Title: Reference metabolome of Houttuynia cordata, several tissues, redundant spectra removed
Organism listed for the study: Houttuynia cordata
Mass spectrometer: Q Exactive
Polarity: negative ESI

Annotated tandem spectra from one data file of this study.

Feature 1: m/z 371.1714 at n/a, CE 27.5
67.019 [26]; 69.035 [48] (C4H5O-); 83.014 [25]; 99.009 [20]; 108.022 [22]; 111.009 [70] (C5H3O3-); 112.988 [24]; 124.017 [22]; 135.030 [45] (C4H7O5-); 152.012 [31]; 173.009 [23]; 179.144 [35]; 181.160 [150] (C12H21O-); 193.160 [31]; 197.155 [45] (C12H21O2-); 209.155 [57] (C13H21O2-); 221.155 [62] (C14H21O2-); 235.134 [58] (C14H19O3-); 237.150 [152] (C14H21O3-); 249.150 [38]; 265.144 [193] (C15H21O4-); 293.140 [1000] (C16H21O5- (loss of C2H6O3)); 294.143 [84]; 325.167 [50] (C17H25O6- (loss of CH2O2)); 353.161 [26]
Interpretation: Composition C18H27O8-; not identified further. (p = 0.99)

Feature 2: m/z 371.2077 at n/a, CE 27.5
59.014 [52] (C2H3O2-); 71.014 [67] (C3H3O2-); 73.030 [144] (C3H5O2-); 87.009 [51] (C3H3O3-); 99.009 [77] (C4H3O3-); 101.025 [422] (C4H5O3-); 133.015 [24]; 183.176 [23]; 197.191 [69] (C13H25O-); 199.171 [123] (C12H23O2-); 213.186 [21]; 223.170 [1000] (C14H23O2-); 224.174 [102]; 225.186 [21]; 253.181 [61] (C15H25O3-); 255.196 [60] (C15H27O3-); 265.181 [32]; 283.191 [365] (C16H27O4- (loss of C3H4O3)); 284.195 [43]; 325.203 [38]
Interpretation: C19H31O7-; most likely C19H32O7 as [M-H]-. No structure assigned. (p = 0.97)

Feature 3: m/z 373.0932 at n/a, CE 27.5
59.014 [60] (C2H3O2-); 71.014 [46] (C3H3O2-); 108.022 [28]; 109.030 [136] (C6H5O2-); 115.004 [73] (C4H3O4-); 118.981 [23]; 122.038 [197] (C7H6O2-•); 124.017 [116] (C6H4O3-•); 133.030 [293] (C8H5O2-); 135.045 [43] (C8H7O2-); 137.025 [57] (C7H5O3-); 146.037 [24]; 147.045 [128] (C9H7O2-); 148.054 [69]; 154.027 [44]; 161.061 [114] (C10H9O2-); 163.040 [24]; 241.051 [45] (C14H9O4-); 242.059 [142] (C14H10O4-•); 255.067 [31]; 257.082 [75] (C15H13O4-); 269.082 [50] (C16H13O4-); 270.090 [146] (C16H14O4-•); 285.113 [1000] (C17H17O4- (loss of C2O4)); 286.117 [120]; 295.062 [45] (C17H11O5- (loss of C2H6O3)); 325.108 [35]; 373.093 [160] (C19H17O8- precursor)
Interpretation: C19H17O8-; most likely C19H18O8 as [M-H]-. No structure assigned. (p = 1.00).
Candidates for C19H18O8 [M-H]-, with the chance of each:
  COc1cc(C2C(C(=O)O)C(C(=O)O)C2c2ccc(O)c(O)c2)ccc1O (in silico), p=0.12
  COc1cc(C2CC3(C(=O)O)CC(C=CC(=O)O)=CC(O)=C3O2)ccc1O, p=0.04
  something else, p=0.84

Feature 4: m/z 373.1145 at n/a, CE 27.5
59.014 [215] (C2H3O2-); 61.988 [462]; 71.014 [131] (C3H3O2-); 72.993 [20]; 85.030 [33]; 89.025 [136] (C3H5O3-); 101.025 [95] (C4H5O3-); 108.022 [107] (C6H4O2-•); 113.025 [45] (C5H5O3-); 119.035 [54] (C4H7O4-); 123.009 [41]; 123.046 [55] (C7H7O2-); 124.017 [31]; 135.045 [23]; 137.061 [20]; 149.025 [25]; 150.032 [107] (C8H6O3-•); 165.056 [23]; 167.035 [34]; 173.046 [37]; 177.019 [21]; 178.027 [428] (C9H6O4-•); 179.031 [32]; 189.056 [20]; 191.056 [38]; 193.051 [1000] (C10H9O4-); 194.054 [69]; 211.025 [21]; 373.116 [49] (C16H21O10- precursor)
Interpretation: Composition C16H21O10-; not identified further. (p = 1.00)

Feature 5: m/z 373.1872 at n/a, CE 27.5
57.035 [25] (C3H5O-); 58.006 [36]; 59.014 [1000] (C2H3O2-); 71.014 [558] (C3H3O2-); 72.993 [62] (C2HO3-); 83.014 [32] (C4H3O2-); 85.030 [103] (C4H5O2-); 87.009 [24] (C3H3O3-); 89.025 [697] (C3H5O3-); 95.014 [42] (C5H3O2-); 101.025 [469] (C4H5O3-); 113.025 [270] (C5H5O3-); 119.035 [365] (C4H7O4-); 131.035 [23] (C5H7O4-); 143.035 [29] (C6H7O4-); 149.046 [26]; 161.046 [28]; 179.056 [53]; 193.123 [73] (C12H17O2-); 211.134 [37] (C12H19O3-); 373.187 [599] (C18H29O8- precursor)
Interpretation: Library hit: 2-[2-[(Z)-pent-2-enyl]-3-[3,4,5-trihydroxy-6-(hydroxymethyl)oxan-2-yl]oxycyclopentyl]acetic acid; C18H30O8; [M-H]-; C1(CC=CCC)C(CC(=O)O)CCC1OC1OC(CO)C(O)C(O)C1O. Stereochemistry is not determined.

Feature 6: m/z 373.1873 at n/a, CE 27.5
59.014 [1000] (C2H3O2-); 71.014 [201] (C3H3O2-); 73.030 [63] (C3H5O2-); 83.014 [28]; 85.030 [78] (C4H5O2-); 89.025 [82] (C3H5O3-); 101.025 [150] (C4H5O3-); 113.025 [76] (C5H5O3-); 116.929 [36]; 119.035 [27]; 161.046 [75] (C6H9O5-); 313.166 [25]; 331.177 [141] (C16H27O7- (loss of C2H2O))
Interpretation: Composition C18H29O8-; not identified further. (p = 1.00)

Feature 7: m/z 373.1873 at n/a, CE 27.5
59.014 [1000] (C2H3O2-); 61.988 [20]; 71.014 [157] (C3H3O2-); 73.030 [53] (C3H5O2-); 83.014 [24]; 85.030 [54] (C4H5O2-); 89.025 [84] (C3H5O3-); 101.025 [135] (C4H5O3-); 113.025 [58] (C5H5O3-); 119.035 [37]; 161.046 [55] (C6H9O5-); 331.176 [102] (C16H27O7- (loss of C2H2O))
Interpretation: Composition C18H29O8-; not identified further. (p = 1.00)

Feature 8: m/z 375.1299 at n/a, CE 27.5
59.014 [144] (C2H3O2-); 71.014 [54] (C3H3O2-); 85.030 [20]; 87.009 [47] (C3H3O3-); 101.025 [31]; 121.030 [31]; 134.038 [25]; 135.046 [93] (C8H7O2-); 145.030 [35]; 149.025 [367] (C8H5O3-); 150.033 [463] (C8H6O3-•); 151.036 [23]; 153.056 [41] (C8H9O3-); 161.025 [45] (C9H5O3-); 161.045 [41] (C6H9O5-); 162.033 [35]; 164.048 [173] (C9H8O3-•); 165.056 [1000] (C9H9O3-); 166.059 [55]; 177.056 [28]; 179.035 [34]; 180.043 [42]; 191.056 [25]; 195.066 [241] (C10H11O4-); 201.017 [51]; 327.109 [67] (C15H19O8- (loss of CH4O2))
Interpretation: C16H23O10-; most likely C16H24O10 as [M-H]-. No structure assigned. Likely class: Organooxygen compounds. (p = 0.99).
Candidates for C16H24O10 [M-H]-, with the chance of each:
  Guaiacylglycerol 2-glucoside, COc1cc(C(O)C(CO)OC2OC(CO)C(O)C(O)C2O)ccc1O, p=0.20
  COc1cc(C(CO)C(O)OC2OC(CO)C(O)C(O)C2O)ccc1O, p=0.05
  COc1cc(C(O)C(O)CO)ccc1OC1OC(CO)C(O)C(O)C1O, p=0.04
  something else, p=0.71
